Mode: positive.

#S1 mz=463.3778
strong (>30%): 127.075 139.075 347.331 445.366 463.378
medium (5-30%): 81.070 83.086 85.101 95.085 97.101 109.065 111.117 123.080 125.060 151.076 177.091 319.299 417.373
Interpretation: Assigned ions: 445.366 C29H49O3+, 347.331 C24H43O+, 139.075 C8H11O2+, 127.075 C7H11O2+. Composition C29H51O4+; not identified further. Retention 9.4 min.

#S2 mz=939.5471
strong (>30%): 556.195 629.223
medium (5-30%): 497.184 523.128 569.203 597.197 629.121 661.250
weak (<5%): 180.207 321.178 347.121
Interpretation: Not annotated. Retention 9.4 min.

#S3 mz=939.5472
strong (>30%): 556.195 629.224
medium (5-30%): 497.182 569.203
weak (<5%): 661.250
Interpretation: Not annotated. Retention 9.6 min.

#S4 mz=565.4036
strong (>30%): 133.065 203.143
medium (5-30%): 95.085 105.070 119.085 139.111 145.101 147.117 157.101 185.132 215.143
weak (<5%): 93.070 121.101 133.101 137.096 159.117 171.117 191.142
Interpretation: Fragment formulas: 203.143 C14H19O+, 133.065 C9H9O+. [M+H]+, C40H52O2, CC(C=CC=C(C)C=CC1=C(C)C(=O)CCC1(C)C)=CC=CC=C(C)C=CC=C(C)C=CC1=C(C)C(=O)CCC1(C)C, Canthaxanthin (Euglenanone) [level 2]. Compound class: Lipids and lipid-like molecules / Prenol lipids. Retention 9.9 min.

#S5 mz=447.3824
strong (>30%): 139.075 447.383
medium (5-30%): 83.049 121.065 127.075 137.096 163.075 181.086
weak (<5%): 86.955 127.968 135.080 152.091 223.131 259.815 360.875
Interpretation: Main product ions: 181.086 C10H13O3+, 139.075 C8H11O2+, 137.096 C9H13O+, 127.075 C7H11O2+, 121.065 C8H9O+, 83.049 C5H7O+. Likely formula C29H50O3 ([M+H]+, ion C29H51O3+). Retention 10.0 min.
Possible structures for C29H50O3 [M+H]+ (probability): CC1=C(C)C(=O)C2(CCC(C)CCCC(C)CCCC(C)CCCC(C)C)OC2(C)C1=O: 18% | CC1=C(C)C2=C(CCC(C)(CCCC(C)CCCC(C)CCCC(C)C)O2)C(C)(O)C1=O: 12% | CC1=C(C)C(C)(O)C(=O)C2=C1OC(C)(CCCC(C)CCCC(C)CCCC(C)C)CC2: 7% | other: 63%

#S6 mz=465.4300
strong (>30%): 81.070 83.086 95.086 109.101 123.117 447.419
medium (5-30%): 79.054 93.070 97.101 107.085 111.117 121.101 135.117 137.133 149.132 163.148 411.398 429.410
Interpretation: Composition C30H57O3+; not identified further. Likely class: Fatty Acyls. Retention 10.1 min.

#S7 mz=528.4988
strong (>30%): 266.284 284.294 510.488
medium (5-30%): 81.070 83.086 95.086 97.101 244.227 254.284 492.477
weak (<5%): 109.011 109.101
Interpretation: Fragment formulas: 510.488 C32H64NO3+, 284.294 C18H38NO+. Likely formula C32H65NO4 ([M+H]+, ion C32H66NO4+). Likely class: Sphingolipids. Retention 10.3 min.

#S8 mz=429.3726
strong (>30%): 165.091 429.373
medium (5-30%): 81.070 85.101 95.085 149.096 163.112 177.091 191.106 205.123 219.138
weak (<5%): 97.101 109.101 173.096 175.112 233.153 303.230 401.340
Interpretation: Fragment formulas: 219.138 C14H19O2+, 205.123 C13H17O2+, 191.106 C12H15O2+, 165.091 C10H13O2+, 163.112 C11H15O+, 149.096 C10H13O+. Composition C29H49O2+; not identified further. Likely class: Prenol lipids. Retention 10.3 min.
Possible structures (probability): Cc1c(C)c2c(c(C)c1O)C=CC(C)(CCCC(C)CCCC(C)CCCC(C)C)O2 as [M+H]+: 12% | Tocopherylquinone, CC1=C(C)C(=O)C(CCC(C)(O)CCCC(C)CCCC(C)CCCC(C)C)=C(C)C1=O as [M+H-H2O]+: 9% | Cc1c(C)c2c(c(C)c1O)CCC(C)(CCCC(C)CCCC(C)CCCC(C)(C)O)O2 as [M+H-H2O]+: 4% | 13-hydroxy-alpha-tocopherol, Cc1c(C)c2c(c(C)c1O)CCC(C)(CCCC(C)CCCC(C)CCCC(C)CO)O2 as [M+H-H2O]+: 3% | other: 72%

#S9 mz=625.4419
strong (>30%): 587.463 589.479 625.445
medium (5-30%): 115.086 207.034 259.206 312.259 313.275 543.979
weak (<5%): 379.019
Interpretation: No confident match or formula. Retention 10.3 min.

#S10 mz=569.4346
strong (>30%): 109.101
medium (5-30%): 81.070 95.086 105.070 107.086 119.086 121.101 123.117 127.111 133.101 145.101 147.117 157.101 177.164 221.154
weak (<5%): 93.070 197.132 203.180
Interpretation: Peaks explained: 121.101 C9H13+, 119.086 C9H11+, 109.101 C8H13+. Likely formula C40H56O2 ([M+H]+, ion C40H57O2+). Likely class: Prenol lipids. Retention 10.7 min.
Possible structures for C40H56O2 [M+H]+ (probability): Zeaxanthin, CC(C=CC=C(C)C=CC1=C(C)CC(O)CC1(C)C)=CC=CC=C(C)C=CC=C(C)C=CC1=C(C)CC(O)CC1(C)C: 30% | CC(C=CC=C(C)C=CC1=C(C)CCCC1(C)C)=CC=CC=C(C)C=CC=C(C)C1=CC2C(C)(C)CC(O)CC2(C)O1: 5% | Cryptocapsin, CC(C=CC=C(C)C=CC(=O)C1(C)CC(O)CC1(C)C)=CC=CC=C(C)C=CC=C(C)C=CC1=C(C)CCCC1(C)C: 4% | other: 61%

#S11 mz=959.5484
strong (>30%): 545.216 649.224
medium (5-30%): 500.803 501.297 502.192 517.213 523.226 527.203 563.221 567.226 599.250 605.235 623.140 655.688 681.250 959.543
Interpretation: Unassigned. Retention 10.9 min.

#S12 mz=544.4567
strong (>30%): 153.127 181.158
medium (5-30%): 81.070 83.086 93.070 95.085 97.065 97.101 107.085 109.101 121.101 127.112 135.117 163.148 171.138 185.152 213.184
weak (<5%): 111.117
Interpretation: Peaks explained: 213.184 C13H25O2+, 181.158 C12H21O+, 163.148 C12H19+, 153.127 C10H17O+. Likely formula C31H58O6 ([M+NH4]+, ion C31H62NO6+). Likely class: Fatty Acyls. Retention 10.9 min.

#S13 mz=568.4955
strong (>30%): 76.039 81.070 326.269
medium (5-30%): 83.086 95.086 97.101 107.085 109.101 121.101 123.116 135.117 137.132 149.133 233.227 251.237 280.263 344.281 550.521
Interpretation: Fragments: 344.281 C19H38NO4+, 326.269 C19H36NO3+, 97.101 C7H13+, 95.086 C7H11+, 81.070 C6H9+, 76.039 C2H6NO2+. Likely formula C34H65NO5 ([M+H]+, ion C34H66NO5+). Likely class: Carboxylic acids and derivatives. Retention 11.3 min.
Possible structures for C34H65NO5 [M+H]+ (probability): CC(C)CCCCCCCCCCCC(=O)OC(CCCCCCCCCCCC(C)C)CC(=O)NCC(=O)O: 48% | other: 52%

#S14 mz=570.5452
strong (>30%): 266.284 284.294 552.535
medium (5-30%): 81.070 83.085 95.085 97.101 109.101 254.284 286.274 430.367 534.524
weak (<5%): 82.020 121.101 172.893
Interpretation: Fragment formulas: 552.535 C35H70NO3+, 286.274 C17H36NO2+, 284.294 C18H38NO+, 266.284 C18H36N+, 95.085 C7H11+, 81.070 C6H9+. [M+H]+ of Cer 35:0;O3, C35H71NO4. Retention 11.4 min.

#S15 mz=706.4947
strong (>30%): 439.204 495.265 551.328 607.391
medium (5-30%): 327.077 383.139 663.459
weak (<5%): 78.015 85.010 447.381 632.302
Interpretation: Not annotated. Retention 11.8 min.

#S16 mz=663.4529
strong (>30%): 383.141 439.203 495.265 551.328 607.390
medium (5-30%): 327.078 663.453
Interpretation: Peaks explained: 495.265 C30H40O4P+, 439.203 C26H32O4P+. Neutral formula C42H63O4P ([M+H]+); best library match Tris(2,4-di-tert-butylphenyl)phosphate, SMILES CC(C)(C)c1ccc(OP(=O)(Oc2ccc(C(C)(C)C)cc2C(C)(C)C)Oc2ccc(C(C)(C)C)cc2C(C)(C)C)c(C(C)(C)C)c1. Belongs to Organic acids and derivatives > Organic phosphoric acids and derivatives. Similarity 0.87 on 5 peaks. Retention 11.8 min.

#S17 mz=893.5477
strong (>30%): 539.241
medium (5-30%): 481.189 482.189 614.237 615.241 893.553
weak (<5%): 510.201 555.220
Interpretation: Unknown. Retention 12.0 min.

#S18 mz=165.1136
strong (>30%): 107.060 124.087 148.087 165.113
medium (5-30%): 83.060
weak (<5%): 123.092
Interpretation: Fragments: 148.087 C8H10N3+, 124.087 C6H10N3+, 107.060 C6H7N2+, 83.060 C4H7N2+. Composition C8H13N4+; not identified further. Retention 13.7 min.

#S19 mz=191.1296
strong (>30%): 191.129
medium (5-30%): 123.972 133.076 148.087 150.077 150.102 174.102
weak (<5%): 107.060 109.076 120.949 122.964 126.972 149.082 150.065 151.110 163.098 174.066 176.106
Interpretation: Fragments: 150.102 C8H12N3+, 148.087 C8H10N3+, 133.076 C8H9N2+. Composition C10H15N4+; not identified further. Retention 13.7 min.

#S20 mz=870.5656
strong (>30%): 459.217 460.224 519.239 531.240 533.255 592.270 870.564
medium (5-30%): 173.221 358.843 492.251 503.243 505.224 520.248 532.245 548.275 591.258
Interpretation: No annotation. Retention 13.7 min.

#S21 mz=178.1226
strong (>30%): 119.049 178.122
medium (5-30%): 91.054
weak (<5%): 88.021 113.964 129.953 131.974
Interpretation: Fragment formulas: 119.049 C8H7O+, 91.054 C7H7+. Composition C11H16NO+; not identified further. Retention 14.7 min.
Possible structures for C11H16NO [M]+ (probability): [(E)-2-(4-hydroxyphenyl)ethenyl]-trimethylazanium, C[N+](C)(C)C=Cc1ccc(O)cc1: 12% | trimethyl(phenacyl)azanium, C[N+](C)(C)CC(=O)c1ccccc1: 10% | trimethyl-(4-methylbenzoyl)azanium, Cc1ccc(C(=O)[N+](C)(C)C)cc1: 6% | (2-formylphenyl)methyl-trimethylazanium, C[N+](C)(C)Cc1ccccc1C=O: 5% | other: 67%

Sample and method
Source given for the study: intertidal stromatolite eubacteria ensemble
MS platform: Q Exactive
Preparation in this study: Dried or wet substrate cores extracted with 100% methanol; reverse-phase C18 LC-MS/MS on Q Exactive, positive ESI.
Sample metadata: extract: methanol (100%); time: day 2; material: stromatolite substrate core; core depth: middle; setting: Lower of pool; method: C18 reverse phase, positive ESI, Q Exactive
Project: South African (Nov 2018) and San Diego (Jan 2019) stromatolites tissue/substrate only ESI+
